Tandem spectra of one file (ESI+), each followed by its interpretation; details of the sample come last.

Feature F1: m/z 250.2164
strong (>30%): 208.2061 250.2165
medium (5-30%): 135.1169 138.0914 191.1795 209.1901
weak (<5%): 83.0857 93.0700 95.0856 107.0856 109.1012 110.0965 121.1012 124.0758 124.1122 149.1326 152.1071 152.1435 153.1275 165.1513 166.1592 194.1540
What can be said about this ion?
Ion formula C16H28NO+; adduct and structure open. Estimated probability 0.99. RT = 4.6 min.
Annotated peaks: m/z 107.0856 C8H11+ | m/z 121.1012 C9H13+ | m/z 135.1169 C10H15+ | m/z 138.0914 C8H12NO+ | m/z 149.1326 C11H17+ | m/z 152.1435 C10H18N+ (loss of C6H10O) | m/z 191.1795 C14H23+ (loss of C2H5NO) | m/z 194.1540 C12H20NO+ (loss of C4H8) | m/z 208.2061 C14H26N+ (loss of C2H2O) | m/z 209.1901 C14H25O+ (loss of C2H3N) | m/z 250.2165 C16H28NO+ (precursor)

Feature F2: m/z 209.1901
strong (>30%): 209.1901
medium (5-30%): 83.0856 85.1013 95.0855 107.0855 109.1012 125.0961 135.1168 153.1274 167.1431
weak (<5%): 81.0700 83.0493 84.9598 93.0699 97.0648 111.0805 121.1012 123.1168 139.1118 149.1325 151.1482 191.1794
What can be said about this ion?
Ion formula C14H25O+; adduct and structure open. Estimated probability 1.00. RT = 4.6 min.
Annotated peaks: m/z 81.0700 C6H9+ | m/z 83.0493 C5H7O+ | m/z 83.0856 C6H11+ | m/z 85.1013 C6H13+ | m/z 93.0699 C7H9+ | m/z 95.0855 C7H11+ | m/z 97.0648 C6H9O+ | m/z 107.0855 C8H11+ | m/z 109.1012 C8H13+ | m/z 111.0805 C7H11O+ (loss of C7H14) | m/z 121.1012 C9H13+ (loss of C5H12O) | m/z 123.1168 C9H15+ (loss of C5H10O) | m/z 125.0961 C8H13O+ (loss of C6H12) | m/z 135.1168 C10H15+ (loss of C4H10O) | m/z 139.1118 C9H15O+ (loss of C5H10) | m/z 149.1325 C11H17+ (loss of C3H8O) | m/z 151.1482 C11H19+ (loss of C3H6O) | m/z 153.1274 C10H17O+ (loss of C4H8) | m/z 167.1431 C11H19O+ (loss of C3H6) | m/z 191.1794 C14H23+ (loss of H2O) | m/z 209.1901 C14H25O+ (precursor)

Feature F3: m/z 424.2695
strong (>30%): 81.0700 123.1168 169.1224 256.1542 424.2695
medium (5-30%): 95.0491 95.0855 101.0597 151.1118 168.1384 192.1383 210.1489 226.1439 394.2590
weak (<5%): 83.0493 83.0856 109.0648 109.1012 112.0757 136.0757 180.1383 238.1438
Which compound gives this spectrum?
Likely formula C23H37NO6 ([M+H]+, ion C23H38NO6+). Estimated probability 0.85. RT = 5.1 min.
Annotated peaks: m/z 81.0700 C6H9+ | m/z 83.0493 C5H7O+ | m/z 95.0491 C6H7O+ | m/z 95.0855 C7H11+ | m/z 101.0597 C5H9O2+ | m/z 123.1168 C9H15+ | m/z 151.1118 C10H15O+ | m/z 168.1384 C10H18NO+ | m/z 169.1224 C10H17O2+ | m/z 192.1383 C12H18NO+ | m/z 210.1489 C12H20NO2+ | m/z 226.1439 C12H20NO3+ | m/z 256.1542 C13H22NO4+ | m/z 394.2590 C22H36NO5+ (loss of CH2O) | m/z 424.2695 C23H38NO6+ (precursor)

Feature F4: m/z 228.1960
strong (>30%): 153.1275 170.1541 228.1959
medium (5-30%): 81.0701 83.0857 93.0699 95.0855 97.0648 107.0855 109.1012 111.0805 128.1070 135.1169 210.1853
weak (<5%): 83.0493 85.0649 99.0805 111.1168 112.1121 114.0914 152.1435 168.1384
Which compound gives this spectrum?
Likely formula C13H25NO2 ([M+H]+, ion C13H26NO2+). Estimated probability 0.82. RT = 4.2 min.
Annotated peaks: m/z 81.0701 C6H9+ | m/z 83.0493 C5H7O+ | m/z 83.0857 C6H11+ | m/z 93.0699 C7H9+ | m/z 95.0855 C7H11+ | m/z 97.0648 C6H9O+ | m/z 107.0855 C8H11+ | m/z 109.1012 C8H13+ | m/z 111.0805 C7H11O+ | m/z 128.1070 C7H14NO+ | m/z 135.1169 C10H15+ (loss of C3H11NO2) | m/z 153.1275 C10H17O+ (loss of C3H9NO) | m/z 170.1541 C10H20NO+ (loss of C3H6O) | m/z 210.1853 C13H24NO+ (loss of H2O) | m/z 228.1959 C13H26NO2+ (precursor)

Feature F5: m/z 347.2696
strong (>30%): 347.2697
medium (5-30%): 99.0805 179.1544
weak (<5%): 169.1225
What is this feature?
Ion formula C21H35N2O2+; adduct and structure open. Estimated probability 0.93. RT = 4.9 min.
Annotated peaks: m/z 99.0805 C6H11O+ | m/z 169.1225 C10H17O2+ | m/z 179.1544 C11H19N2+ | m/z 347.2697 C21H35N2O2+ (precursor)

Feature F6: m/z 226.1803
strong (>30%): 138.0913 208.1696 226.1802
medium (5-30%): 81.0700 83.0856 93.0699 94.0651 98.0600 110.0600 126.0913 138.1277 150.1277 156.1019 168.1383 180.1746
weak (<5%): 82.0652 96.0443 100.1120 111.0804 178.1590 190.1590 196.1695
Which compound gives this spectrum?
Ion formula C13H24NO2+; adduct and structure open. Estimated probability 0.99. RT = 3.9 min.
Annotated peaks: m/z 81.0700 C6H9+ | m/z 82.0652 C5H8N+ | m/z 83.0856 C6H11+ | m/z 93.0699 C7H9+ | m/z 94.0651 C6H8N+ | m/z 96.0443 C5H6NO+ | m/z 98.0600 C5H8NO+ | m/z 100.1120 C6H14N+ | m/z 110.0600 C6H8NO+ | m/z 126.0913 C7H12NO+ | m/z 138.0913 C8H12NO+ (loss of C5H12O) | m/z 138.1277 C9H16N+ (loss of C4H8O2) | m/z 150.1277 C10H16N+ (loss of C3H8O2) | m/z 156.1019 C8H14NO2+ (loss of C5H10) | m/z 168.1383 C10H18NO+ (loss of C3H6O) | m/z 178.1590 C12H20N+ (loss of CH4O2) | m/z 180.1746 C12H22N+ (loss of CH2O2) | m/z 196.1695 C12H22NO+ (loss of CH2O) | m/z 208.1696 C13H22NO+ (loss of H2O) | m/z 226.1802 C13H24NO2+ (precursor)

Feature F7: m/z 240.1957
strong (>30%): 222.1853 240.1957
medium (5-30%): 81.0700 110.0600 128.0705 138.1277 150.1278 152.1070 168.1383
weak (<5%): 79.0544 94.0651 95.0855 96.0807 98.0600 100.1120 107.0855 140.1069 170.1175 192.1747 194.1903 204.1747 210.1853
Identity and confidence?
Ion formula C14H26NO2+; adduct and structure open. Estimated probability 0.99. RT = 4.4 min.
Annotated peaks: m/z 79.0544 C6H7+ | m/z 81.0700 C6H9+ | m/z 94.0651 C6H8N+ | m/z 95.0855 C7H11+ | m/z 98.0600 C5H8NO+ | m/z 100.1120 C6H14N+ | m/z 107.0855 C8H11+ | m/z 110.0600 C6H8NO+ | m/z 128.0705 C6H10NO2+ | m/z 138.1277 C9H16N+ | m/z 140.1069 C8H14NO+ | m/z 150.1278 C10H16N+ (loss of C4H10O2) | m/z 152.1070 C9H14NO+ (loss of C5H12O) | m/z 168.1383 C10H18NO+ (loss of C4H8O) | m/z 170.1175 C9H16NO2+ (loss of C5H10) | m/z 192.1747 C13H22N+ (loss of CH4O2) | m/z 194.1903 C13H24N+ (loss of CH2O2) | m/z 204.1747 C14H22N+ (loss of 2 H2O) | m/z 222.1853 C14H24NO+ (loss of H2O) | m/z 240.1957 C14H26NO2+ (precursor)

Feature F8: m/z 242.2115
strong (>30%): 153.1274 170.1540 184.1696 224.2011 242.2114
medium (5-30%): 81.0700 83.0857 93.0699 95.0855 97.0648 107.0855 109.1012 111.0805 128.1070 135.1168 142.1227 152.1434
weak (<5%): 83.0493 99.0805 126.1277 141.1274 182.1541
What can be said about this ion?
Ion formula C14H28NO2+; adduct and structure open. Estimated probability 1.00. RT = 4.8 min.
Annotated peaks: m/z 81.0700 C6H9+ | m/z 83.0493 C5H7O+ | m/z 83.0857 C6H11+ | m/z 93.0699 C7H9+ | m/z 95.0855 C7H11+ | m/z 97.0648 C6H9O+ | m/z 107.0855 C8H11+ | m/z 109.1012 C8H13+ | m/z 111.0805 C7H11O+ | m/z 128.1070 C7H14NO+ | m/z 142.1227 C8H16NO+ | m/z 152.1434 C10H18N+ (loss of C4H10O2) | m/z 153.1274 C10H17O+ (loss of C4H11NO) | m/z 170.1540 C10H20NO+ (loss of C4H8O) | m/z 184.1696 C11H22NO+ (loss of C3H6O) | m/z 224.2011 C14H26NO+ (loss of H2O) | m/z 242.2114 C14H28NO2+ (precursor)

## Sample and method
Organism or sample type: Methylobacter tundripaludum
Instrument: Q-Exactive
Preparation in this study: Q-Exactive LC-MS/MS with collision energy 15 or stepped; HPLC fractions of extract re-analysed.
Sample: method: stepped collision energy
Title: Methylobacter Natural Product Discovery
